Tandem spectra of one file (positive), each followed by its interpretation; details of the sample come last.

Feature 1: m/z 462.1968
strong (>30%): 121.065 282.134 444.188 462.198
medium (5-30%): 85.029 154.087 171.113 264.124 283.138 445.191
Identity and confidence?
Ion formula C20H32NO11+; adduct and structure open. Eluted at 1.2 min.
Annotated peaks: m/z 85.029 C4H5O2+; m/z 121.065 C8H9O+; m/z 154.087 C8H12NO2+; m/z 264.124 C14H18NO4+; m/z 282.134 C14H20NO5+; m/z 444.188 C20H30NO10+ (loss of H2O); m/z 462.198 C20H32NO11+ (precursor)

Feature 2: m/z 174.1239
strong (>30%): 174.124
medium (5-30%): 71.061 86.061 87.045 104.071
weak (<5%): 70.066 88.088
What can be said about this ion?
Ion C7H16N3O2+, likely [M+H]+ of C7H15N3O2; structure open. Eluted at 1.2 min.
Annotated peaks: m/z 70.066 C4H8N+; m/z 71.061 C3H7N2+; m/z 86.061 C4H8NO+ (loss of C3H8N2O); m/z 87.045 C4H7O2+ (loss of C3H9N3); m/z 88.088 C3H10N3+ (loss of C4H6O2); m/z 104.071 C4H10NO2+ (loss of C3H6N2); m/z 174.124 C7H16N3O2+ (precursor)
Possible structures for C7H15N3O2 [M+H]+ (probability): 4-[[amino(dimethylamino)methylidene]amino]butanoic acid, CN(C)C(N)=NCCCC(=O)O 14%; not listed 86%

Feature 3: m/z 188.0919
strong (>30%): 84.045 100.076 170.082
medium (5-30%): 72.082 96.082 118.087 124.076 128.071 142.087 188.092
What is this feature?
Ion formula C8H14NO4+; adduct and structure open. Eluted at 1.2 min.
Annotated peaks: m/z 72.082 C4H10N+; m/z 84.045 C4H6NO+; m/z 96.082 C6H10N+ (loss of C2H4O4); m/z 100.076 C5H10NO+ (loss of C3H4O3); m/z 118.087 C5H12NO2+ (loss of C3H2O2); m/z 124.076 C7H10NO+ (loss of CH2O2 + H2O); m/z 128.071 C6H10NO2+ (loss of C2H4O2); m/z 142.087 C7H12NO2+ (loss of CH2O2); m/z 170.082 C8H12NO3+ (loss of H2O); m/z 188.092 C8H14NO4+ (precursor)

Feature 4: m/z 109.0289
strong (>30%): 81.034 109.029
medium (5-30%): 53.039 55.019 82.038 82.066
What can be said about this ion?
Ion formula C6H5O2+; adduct and structure open. Eluted at 1.2 min.
Annotated peaks: m/z 53.039 C4H5+ (loss of C2O2); m/z 55.019 C3H3O+ (loss of C3H2O); m/z 81.034 C5H5O+ (loss of CO); m/z 109.029 C6H5O2+ (precursor)
Possible structures (probability): 1,4-benzoquinone, O=C1C=CC(=O)C=C1 as [M+H]+ 27%; 5-Hydroxymethyl-2-furancarboxaldehyde, O=Cc1ccc(CO)o1 as [M+H-H2O]+ 10%; 1,2-Benzoquinone, O=C1C=CC=CC1=O as [M+H]+ 6%; not listed 57%

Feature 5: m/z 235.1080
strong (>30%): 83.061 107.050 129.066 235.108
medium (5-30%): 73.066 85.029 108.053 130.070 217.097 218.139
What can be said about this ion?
Ion C12H15N2O3+, likely [M+H]+ of C12H14N2O3; structure open. Likely class: Carboxylic acids and derivatives. Eluted at 1.2 min.
Annotated peaks: m/z 73.066 C4H9O+; m/z 83.061 C4H7N2+; m/z 85.029 C4H5O2+; m/z 107.050 C7H7O+; m/z 129.066 C5H9N2O2+; m/z 217.097 C12H13N2O2+ (loss of H2O); m/z 235.108 C12H15N2O3+ (precursor)

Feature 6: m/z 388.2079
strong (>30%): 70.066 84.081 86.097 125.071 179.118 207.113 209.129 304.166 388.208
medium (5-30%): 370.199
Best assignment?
Ion formula probably C17H30N3O7+. Eluted at 1.3 min.
Annotated peaks: m/z 70.066 C4H8N+; m/z 84.081 C5H10N+; m/z 86.097 C5H12N+; m/z 125.071 C6H9N2O+; m/z 179.118 C10H15N2O+; m/z 207.113 C11H15N2O2+; m/z 209.129 C11H17N2O2+; m/z 304.166 C16H22N3O3+ (loss of CH8O4); m/z 370.199 C17H28N3O6+ (loss of H2O); m/z 388.208 C17H30N3O7+ (precursor)
Possible structures for C17H29N3O7 [M+H]+ (probability): O=C(CNCCCCC1NC(=O)C2CCCN2C1=O)C(O)C(O)C(O)CO (in silico) 14%; not listed 86%

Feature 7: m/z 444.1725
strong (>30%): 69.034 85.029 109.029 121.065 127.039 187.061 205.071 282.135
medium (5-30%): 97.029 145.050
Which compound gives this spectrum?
Ion formula C16H30NO13+; adduct and structure open. Eluted at 1.3 min.
Annotated peaks: m/z 69.034 C4H5O+; m/z 85.029 C4H5O2+; m/z 97.029 C5H5O2+; m/z 109.029 C6H5O2+; m/z 121.065 C8H9O+; m/z 127.039 C6H7O3+; m/z 145.050 C6H9O4+; m/z 187.061 C8H11O5+; m/z 205.071 C8H13O6+; m/z 282.135 C14H20NO5+

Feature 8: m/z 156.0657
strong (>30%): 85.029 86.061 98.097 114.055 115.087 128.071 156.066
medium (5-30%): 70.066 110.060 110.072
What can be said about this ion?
Ion formula C7H10NO3+; adduct and structure open. Eluted at 1.3 min.
Annotated peaks: m/z 70.066 C4H8N+ (loss of C3H2O3); m/z 85.029 C4H5O2+ (loss of C3H5NO); m/z 86.061 C4H8NO+ (loss of C3H2O2); m/z 110.060 C6H8NO+ (loss of CH2O2); m/z 114.055 C5H8NO2+ (loss of C2H2O); m/z 128.071 C6H10NO2+ (loss of CO); m/z 156.066 C7H10NO3+ (precursor)

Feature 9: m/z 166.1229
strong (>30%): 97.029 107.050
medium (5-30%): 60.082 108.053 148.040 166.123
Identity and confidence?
Ion formula C10H16NO+; adduct and structure open. Eluted at 1.3 min.
Annotated peaks: m/z 60.082 C3H10N+; m/z 107.050 C7H7O+ (loss of C3H9N); m/z 166.123 C10H16NO+ (precursor)

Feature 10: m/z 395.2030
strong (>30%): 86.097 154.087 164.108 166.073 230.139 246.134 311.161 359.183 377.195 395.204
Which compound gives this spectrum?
Ion C16H31N2O9+; neutral C16H30N2O9, RDBE 3; structure open. Eluted at 1.3 min.
Annotated peaks: m/z 86.097 C5H12N+; m/z 154.087 C8H12NO2+; m/z 164.108 C10H14NO+; m/z 230.139 C11H20NO4+; m/z 246.134 C11H20NO5+; m/z 311.161 C15H23N2O5+ (loss of CH8O4); m/z 359.183 C16H27N2O7+ (loss of 2 H2O); m/z 377.195 C16H29N2O8+ (loss of H2O); m/z 395.204 C16H31N2O9+ (precursor)

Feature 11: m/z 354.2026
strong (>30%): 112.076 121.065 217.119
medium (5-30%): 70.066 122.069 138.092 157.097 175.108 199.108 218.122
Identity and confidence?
Level 4: C17H27N3O5 | [M+H]+. Eluted at 1.3 min.
Annotated peaks: m/z 70.066 C4H8N+; m/z 112.076 C6H10NO+; m/z 121.065 C8H9O+; m/z 138.092 C8H12NO+; m/z 157.097 C7H13N2O2+; m/z 175.108 C7H15N2O3+; m/z 199.108 C9H15N2O3+; m/z 217.119 C9H17N2O4+

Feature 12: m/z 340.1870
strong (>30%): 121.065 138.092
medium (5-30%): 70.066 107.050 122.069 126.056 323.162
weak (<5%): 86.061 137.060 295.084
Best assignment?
Ion formula C16H26N3O5+; adduct and structure open. Eluted at 1.3 min.
Annotated peaks: m/z 70.066 C4H8N+; m/z 86.061 C4H8NO+; m/z 107.050 C7H7O+; m/z 121.065 C8H9O+; m/z 126.056 C6H8NO2+; m/z 137.060 C8H9O2+; m/z 138.092 C8H12NO+; m/z 323.162 C16H23N2O5+ (loss of NH3)

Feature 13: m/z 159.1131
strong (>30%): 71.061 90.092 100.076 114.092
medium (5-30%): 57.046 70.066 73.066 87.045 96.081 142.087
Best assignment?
Ion C7H15N2O2+, likely [M+H]+ of C7H14N2O2; structure open. Eluted at 1.3 min.
Annotated peaks: m/z 57.046 C2H5N2+; m/z 70.066 C4H8N+ (loss of C3H7NO2); m/z 71.061 C3H7N2+ (loss of C4H8O2); m/z 73.066 C4H9O+ (loss of C3H6N2O); m/z 87.045 C4H7O2+ (loss of C3H8N2); m/z 90.092 C4H12NO+ (loss of C3H3NO); m/z 96.081 C6H10N+ (loss of CH5NO2); m/z 100.076 C5H10NO+ (loss of C2H5NO); m/z 114.092 C6H12NO+ (loss of CH3NO); m/z 142.087 C7H12NO2+ (loss of NH3)

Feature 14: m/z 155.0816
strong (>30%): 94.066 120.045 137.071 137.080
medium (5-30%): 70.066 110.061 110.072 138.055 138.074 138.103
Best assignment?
Ion C7H11N2O2+, likely [M+H]+ of C7H10N2O2; structure open. Eluted at 1.4 min.
Annotated peaks: m/z 70.066 C4H8N+ (loss of C3H3NO2); m/z 94.066 C6H8N+ (loss of CH3NO2); m/z 110.061 C6H8NO+ (loss of CH3NO); m/z 120.045 C7H6NO+ (loss of H2O + NH3); m/z 137.071 C7H9N2O+ (loss of H2O); m/z 138.055 C7H8NO2+ (loss of NH3)

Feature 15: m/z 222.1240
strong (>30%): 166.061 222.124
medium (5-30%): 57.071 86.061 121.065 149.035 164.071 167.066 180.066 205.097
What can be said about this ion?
Ion formula probably C11H16N3O2+. Eluted at 1.4 min.
Annotated peaks: m/z 57.071 C4H9+; m/z 86.061 C4H8NO+; m/z 121.065 C8H9O+; m/z 149.035 C7H5N2O2+ (loss of C4H11N); m/z 164.071 C9H10NO2+ (loss of C2H6N2); m/z 166.061 C7H8N3O2+ (loss of C4H8); m/z 205.097 C11H13N2O2+ (loss of NH3); m/z 222.124 C11H16N3O2+ (precursor)

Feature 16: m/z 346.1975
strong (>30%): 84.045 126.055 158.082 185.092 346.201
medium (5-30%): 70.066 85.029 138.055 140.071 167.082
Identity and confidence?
Ion C15H28N3O6+, likely [M+H]+ of C15H27N3O6; structure open. Likely class: Carboxylic acids and derivatives. Eluted at 1.4 min.
Annotated peaks: m/z 70.066 C4H8N+; m/z 84.045 C4H6NO+; m/z 85.029 C4H5O2+; m/z 126.055 C6H8NO2+; m/z 138.055 C7H8NO2+; m/z 140.071 C7H10NO2+; m/z 158.082 C7H12NO3+; m/z 167.082 C8H11N2O2+; m/z 185.092 C8H13N2O3+; m/z 346.201 C15H28N3O6+ (precursor)

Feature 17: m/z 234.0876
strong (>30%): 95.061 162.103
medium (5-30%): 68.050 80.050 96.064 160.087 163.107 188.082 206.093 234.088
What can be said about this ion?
Ion C11H12N3O3+, likely [M+H]+ of C11H11N3O3; structure open. Eluted at 1.4 min.
Annotated peaks: m/z 68.050 C4H6N+; m/z 80.050 C5H6N+; m/z 95.061 C5H7N2+; m/z 160.087 C9H10N3+ (loss of C2H2O3); m/z 162.103 C9H12N3+ (loss of C2O3); m/z 188.082 C10H10N3O+ (loss of CH2O2); m/z 206.093 C10H12N3O2+ (loss of CO); m/z 234.088 C11H12N3O3+ (precursor)
Possible structures for C11H11N3O3 [M+H]+ (probability): O=Cc1cccn1C(Cc1cnc[nH]1)C(=O)O (in silico) 13%; not listed 87%

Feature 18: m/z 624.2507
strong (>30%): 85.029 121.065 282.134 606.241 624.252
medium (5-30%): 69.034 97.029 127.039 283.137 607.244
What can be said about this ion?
Ion formula C26H42NO16+; adduct and structure open. Likely class: Organooxygen compounds. Eluted at 1.4 min.
Annotated peaks: m/z 69.034 C4H5O+; m/z 85.029 C4H5O2+; m/z 97.029 C5H5O2+; m/z 121.065 C8H9O+; m/z 127.039 C6H7O3+; m/z 282.134 C14H20NO5+; m/z 606.241 C26H40NO15+ (loss of H2O); m/z 624.252 C26H42NO16+ (precursor)

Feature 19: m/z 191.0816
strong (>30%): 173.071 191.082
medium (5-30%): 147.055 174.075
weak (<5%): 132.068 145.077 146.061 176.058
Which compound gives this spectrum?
Ion C10H11N2O2+, likely [M+H]+ of C10H10N2O2; structure open. Eluted at 1.4 min.
Annotated peaks: m/z 145.077 C9H9N2+ (loss of CH2O2); m/z 146.061 C9H8NO+ (loss of CH3NO); m/z 147.055 C8H7N2O+ (loss of C2H4O); m/z 173.071 C10H9N2O+ (loss of H2O); m/z 191.082 C10H11N2O2+ (precursor)
Possible structures for C10H10N2O2 [M+H]+ (probability): 2-[(1S)-1-hydroxyethyl]-1H-quinazolin-4-one, CC(O)c1nc(O)c2ccccc2n1 20%; not listed 80%

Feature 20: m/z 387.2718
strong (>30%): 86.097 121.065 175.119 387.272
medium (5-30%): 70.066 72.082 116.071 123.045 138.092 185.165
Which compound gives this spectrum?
Ion C17H35N6O4+, likely [M+H]+ of C17H34N6O4; structure open. Likely class: Polypeptides. Eluted at 1.4 min.
Annotated peaks: m/z 70.066 C4H8N+; m/z 72.082 C4H10N+; m/z 86.097 C5H12N+; m/z 116.071 C5H10NO2+; m/z 121.065 C8H9O+; m/z 123.045 C7H7O2+; m/z 138.092 C8H12NO+; m/z 175.119 C6H15N4O2+; m/z 185.165 C10H21N2O+; m/z 387.272 C17H35N6O4+ (precursor)

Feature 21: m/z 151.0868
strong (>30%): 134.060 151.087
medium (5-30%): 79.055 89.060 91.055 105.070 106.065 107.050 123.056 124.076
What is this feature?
Ion formula C8H11N2O+; adduct and structure open. Eluted at 1.4 min.
Annotated peaks: m/z 79.055 C6H7+ (loss of C2H4N2O); m/z 91.055 C7H7+ (loss of CH4N2O); m/z 106.065 C7H8N+ (loss of CH3NO); m/z 107.050 C7H7O+ (loss of CH4N2); m/z 123.056 C6H7N2O+ (loss of C2H4); m/z 124.076 C7H10NO+ (loss of HCN); m/z 134.060 C8H8NO+ (loss of NH3); m/z 151.087 C8H11N2O+ (precursor)

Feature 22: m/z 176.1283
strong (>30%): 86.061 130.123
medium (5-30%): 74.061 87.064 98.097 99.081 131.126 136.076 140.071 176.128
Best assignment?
Ion C8H18NO3+, likely [M+H]+ of C8H17NO3; structure open. Eluted at 1.4 min.
Annotated peaks: m/z 74.061 C3H8NO+; m/z 86.061 C4H8NO+ (loss of C4H10O2); m/z 98.097 C6H12N+ (loss of C2H6O3); m/z 99.081 C6H11O+ (loss of C2H7NO2); m/z 130.123 C7H16NO+ (loss of CH2O2); m/z 176.128 C8H18NO3+ (precursor)

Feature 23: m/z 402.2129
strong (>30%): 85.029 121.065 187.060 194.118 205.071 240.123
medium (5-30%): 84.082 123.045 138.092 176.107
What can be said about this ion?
Ion formula C19H32NO8+; adduct and structure open. Eluted at 1.4 min.
Annotated peaks: m/z 85.029 C4H5O2+; m/z 121.065 C8H9O+; m/z 123.045 C7H7O2+; m/z 176.107 C11H14NO+; m/z 187.060 C8H11O5+; m/z 194.118 C11H16NO2+; m/z 205.071 C8H13O6+; m/z 240.123 C12H18NO4+

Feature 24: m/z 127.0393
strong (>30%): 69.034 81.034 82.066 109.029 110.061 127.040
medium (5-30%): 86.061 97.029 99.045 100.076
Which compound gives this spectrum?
Ion formula C6H7O3+; adduct and structure open. May be an in-source fragment. Eluted at 1.4 min.
Annotated peaks: m/z 69.034 C4H5O+ (loss of C2H2O2); m/z 81.034 C5H5O+ (loss of CH2O2); m/z 97.029 C5H5O2+ (loss of CH2O); m/z 99.045 C5H7O2+ (loss of CO); m/z 109.029 C6H5O2+ (loss of H2O); m/z 127.040 C6H7O3+ (precursor)

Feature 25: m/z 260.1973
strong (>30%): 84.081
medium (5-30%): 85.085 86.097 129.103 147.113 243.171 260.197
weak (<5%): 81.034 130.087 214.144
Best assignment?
[M+H]+ of H-Lys-Leu-OH (C12H25N3O3); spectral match. CC(C)CC(NC(=O)C(N)CCCCN)C(=O)O The isomer Lysyl-Isoleucine (CCC(C)C(NC(=O)C(N)CCCCN)C(=O)O) fits about as well. Eluted at 1.5 min.
Annotated peaks: m/z 84.081 C5H10N+; m/z 86.097 C5H12N+; m/z 129.103 C6H13N2O+; m/z 130.087 C6H12NO2+; m/z 147.113 C6H15N2O2+; m/z 243.171 C12H23N2O3+ (loss of NH3); m/z 260.197 C12H26N3O3+ (precursor)

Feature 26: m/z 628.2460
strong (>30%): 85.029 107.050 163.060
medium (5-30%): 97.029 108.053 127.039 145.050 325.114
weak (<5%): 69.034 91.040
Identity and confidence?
Ion C25H42NO17+, likely [M+NH4]+ of C25H38O17; structure open. Eluted at 1.5 min.
Annotated peaks: m/z 69.034 C4H5O+; m/z 85.029 C4H5O2+; m/z 91.040 C3H7O3+; m/z 97.029 C5H5O2+; m/z 107.050 C7H7O+; m/z 127.039 C6H7O3+; m/z 145.050 C6H9O4+; m/z 163.060 C6H11O5+; m/z 325.114 C12H21O10+

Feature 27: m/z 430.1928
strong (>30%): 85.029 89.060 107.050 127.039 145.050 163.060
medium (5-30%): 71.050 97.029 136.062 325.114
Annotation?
Ion C16H32NO12+, likely [M+NH4]+ of C16H28O12; structure open. Eluted at 1.5 min.
Annotated peaks: m/z 71.050 C4H7O+; m/z 85.029 C4H5O2+; m/z 89.060 C4H9O2+; m/z 97.029 C5H5O2+; m/z 107.050 C7H7O+; m/z 127.039 C6H7O3+; m/z 145.050 C6H9O4+; m/z 163.060 C6H11O5+; m/z 325.114 C12H21O10+

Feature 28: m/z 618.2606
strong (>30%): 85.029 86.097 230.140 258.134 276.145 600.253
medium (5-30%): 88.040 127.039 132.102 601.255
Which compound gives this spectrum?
Ion C24H44NO17+, likely [M+H]+ of C24H43NO17; structure open. Eluted at 1.5 min.
Annotated peaks: m/z 85.029 C4H5O2+; m/z 86.097 C5H12N+; m/z 88.040 C3H6NO2+; m/z 127.039 C6H7O3+; m/z 132.102 C6H14NO2+; m/z 230.140 C11H20NO4+; m/z 258.134 C12H20NO5+; m/z 276.145 C12H22NO6+; m/z 600.253 C24H42NO16+ (loss of H2O)

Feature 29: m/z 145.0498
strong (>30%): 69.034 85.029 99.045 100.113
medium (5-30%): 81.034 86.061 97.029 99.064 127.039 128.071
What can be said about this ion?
Ion formula C6H9O4+; adduct and structure open. Eluted at 1.5 min.
Annotated peaks: m/z 69.034 C4H5O+ (loss of C2H4O3); m/z 81.034 C5H5O+ (loss of CH2O2 + H2O); m/z 85.029 C4H5O2+ (loss of C2H4O2); m/z 97.029 C5H5O2+ (loss of CH4O2); m/z 99.045 C5H7O2+ (loss of CH2O2); m/z 127.039 C6H7O3+ (loss of H2O)

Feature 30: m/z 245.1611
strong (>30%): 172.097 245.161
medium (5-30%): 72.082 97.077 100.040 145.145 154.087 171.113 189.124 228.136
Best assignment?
Ion C10H21N4O3+, likely [M+H]+ of C10H20N4O3; structure open. Eluted at 1.5 min.
Annotated peaks: m/z 72.082 C4H10N+; m/z 97.077 C5H9N2+; m/z 100.040 C4H6NO2+; m/z 145.145 C6H17N4+; m/z 154.087 C8H12NO2+ (loss of C2H9N3O); m/z 171.113 C8H15N2O2+ (loss of C2H6N2O); m/z 172.097 C8H14NO3+ (loss of C2H7N3); m/z 189.124 C8H17N2O3+ (loss of C2H4N2); m/z 245.161 C10H21N4O3+ (precursor)

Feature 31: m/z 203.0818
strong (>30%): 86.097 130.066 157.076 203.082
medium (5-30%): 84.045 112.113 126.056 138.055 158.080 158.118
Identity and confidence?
Ion formula C11H11N2O2+; adduct and structure open. Eluted at 1.5 min.
Annotated peaks: m/z 84.045 C4H6NO+; m/z 126.056 C6H8NO2+ (loss of C5H3N); m/z 130.066 C9H8N+ (loss of C2H3NO2); m/z 138.055 C7H8NO2+ (loss of C4H3N); m/z 157.076 C10H9N2+ (loss of CH2O2); m/z 203.082 C11H11N2O2+ (precursor)
Possible structures for C11H10N2O2 [M+H]+ (probability): Imino-tryptophan, N=C(Cc1c[nH]c2ccccc12)C(=O)O 7%; 1,2,3,6-tetrahydropyrrolo[3,2-e]indole-2-carboxylic acid, O=C(O)C1Cc2c(ccc3[nH]ccc23)N1 4%; not listed 89%

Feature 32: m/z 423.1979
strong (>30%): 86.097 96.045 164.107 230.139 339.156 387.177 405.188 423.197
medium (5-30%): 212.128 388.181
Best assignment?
Ion C17H31N2O10+, likely [M+H]+ of C17H30N2O10; structure open. Likely class: Carboxylic acids and derivatives. Eluted at 1.5 min.
Annotated peaks: m/z 86.097 C5H12N+; m/z 96.045 C5H6NO+; m/z 164.107 C10H14NO+; m/z 212.128 C11H18NO3+; m/z 230.139 C11H20NO4+; m/z 339.156 C16H23N2O6+ (loss of CH8O4); m/z 387.177 C17H27N2O8+ (loss of 2 H2O); m/z 405.188 C17H29N2O9+ (loss of H2O); m/z 423.197 C17H31N2O10+ (precursor)
Possible structures for C17H30N2O10 [M+H]+ (probability): N-Fructosyl isoleucylglutamate, CCC(C)C(NCC1(O)OCC(O)C(O)C1O)C(=O)NC(CCC(=O)O)C(=O)O 14%; CC(C)CC(NCC(=O)C(O)C(O)C(O)CO)C(=O)NC(CCC(=O)O)C(=O)O (in silico) 10%; not listed 76%

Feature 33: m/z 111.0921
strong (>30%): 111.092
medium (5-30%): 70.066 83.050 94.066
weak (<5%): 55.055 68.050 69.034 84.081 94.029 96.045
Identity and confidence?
Ion formula C6H11N2+; adduct and structure open. Eluted at 1.6 min.
Annotated peaks: m/z 55.055 C4H7+ (loss of C2H4N2); m/z 68.050 C4H6N+ (loss of C2H5N); m/z 70.066 C4H8N+ (loss of C2H3N); m/z 84.081 C5H10N+ (loss of HCN); m/z 94.066 C6H8N+ (loss of NH3); m/z 111.092 C6H11N2+ (precursor)

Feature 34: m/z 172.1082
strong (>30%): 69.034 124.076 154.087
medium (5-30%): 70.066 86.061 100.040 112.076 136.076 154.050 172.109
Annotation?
Ion formula C7H14N3O2+; adduct and structure open. Eluted at 1.6 min.
Annotated peaks: m/z 69.034 C4H5O+; m/z 70.066 C4H8N+; m/z 86.061 C4H8NO+ (loss of C3H6N2O); m/z 100.040 C4H6NO2+ (loss of C3H8N2); m/z 112.076 C6H10NO+ (loss of CH4N2O); m/z 172.109 C7H14N3O2+ (precursor)

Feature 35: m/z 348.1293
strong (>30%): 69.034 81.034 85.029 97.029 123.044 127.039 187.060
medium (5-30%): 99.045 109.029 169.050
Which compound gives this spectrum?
Ion formula C14H22NO9+; adduct and structure open. Eluted at 1.6 min.
Annotated peaks: m/z 69.034 C4H5O+; m/z 81.034 C5H5O+; m/z 85.029 C4H5O2+; m/z 97.029 C5H5O2+; m/z 99.045 C5H7O2+; m/z 109.029 C6H5O2+; m/z 123.044 C7H7O2+; m/z 127.039 C6H7O3+; m/z 169.050 C8H9O4+; m/z 187.060 C8H11O5+

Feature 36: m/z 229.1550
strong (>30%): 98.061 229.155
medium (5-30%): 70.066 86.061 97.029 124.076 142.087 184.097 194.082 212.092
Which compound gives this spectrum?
Ion formula probably C11H21N2O3+. Eluted at 1.6 min.
Annotated peaks: m/z 70.066 C4H8N+; m/z 86.061 C4H8NO+; m/z 97.029 C5H5O2+; m/z 98.061 C5H8NO+; m/z 124.076 C7H10NO+; m/z 142.087 C7H12NO2+ (loss of C4H9NO); m/z 184.097 C9H14NO3+ (loss of C2H7N); m/z 229.155 C11H21N2O3+ (precursor)

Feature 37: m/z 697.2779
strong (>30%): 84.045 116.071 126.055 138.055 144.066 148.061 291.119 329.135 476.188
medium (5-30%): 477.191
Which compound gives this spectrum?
Ion C27H45N4O17+, likely [M+H]+ of C27H44N4O17; structure open. Eluted at 1.6 min.
Annotated peaks: m/z 84.045 C4H6NO+; m/z 116.071 C5H10NO2+; m/z 126.055 C6H8NO2+; m/z 138.055 C7H8NO2+; m/z 144.066 C6H10NO3+; m/z 148.061 C5H10NO4+; m/z 291.119 C11H19N2O7+; m/z 476.188 C19H30N3O11+
Possible structures for C27H44N4O17 [M+H]+ (probability): (NAG)(NAM)-Ae, CC(=O)NC1C(OC2C(CO)OC(O)C(NC(C)=O)C2OC(C)C(=O)NC(C)C(=O)NC(CCC(=O)O)C(=O)O)OC(CO)C(O)C1O 46%; not listed 54%

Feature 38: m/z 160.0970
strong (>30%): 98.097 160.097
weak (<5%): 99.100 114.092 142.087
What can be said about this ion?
Ion C7H14NO3+, likely [M+H]+ of C7H13NO3; structure open. Eluted at 1.6 min.
Annotated peaks: m/z 98.097 C6H12N+ (loss of CH2O3); m/z 114.092 C6H12NO+ (loss of CH2O2); m/z 142.087 C7H12NO2+ (loss of H2O); m/z 160.097 C7H14NO3+ (precursor)
Possible structures for C7H13NO3 [M+H]+ (probability): 7-amino-3-oxoheptanoic acid, NCCCCC(=O)CC(=O)O 10%; not listed 90%

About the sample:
Species: Cyrtopodium glutiniferum
Acquired on: Q Exactive Plus
Preparation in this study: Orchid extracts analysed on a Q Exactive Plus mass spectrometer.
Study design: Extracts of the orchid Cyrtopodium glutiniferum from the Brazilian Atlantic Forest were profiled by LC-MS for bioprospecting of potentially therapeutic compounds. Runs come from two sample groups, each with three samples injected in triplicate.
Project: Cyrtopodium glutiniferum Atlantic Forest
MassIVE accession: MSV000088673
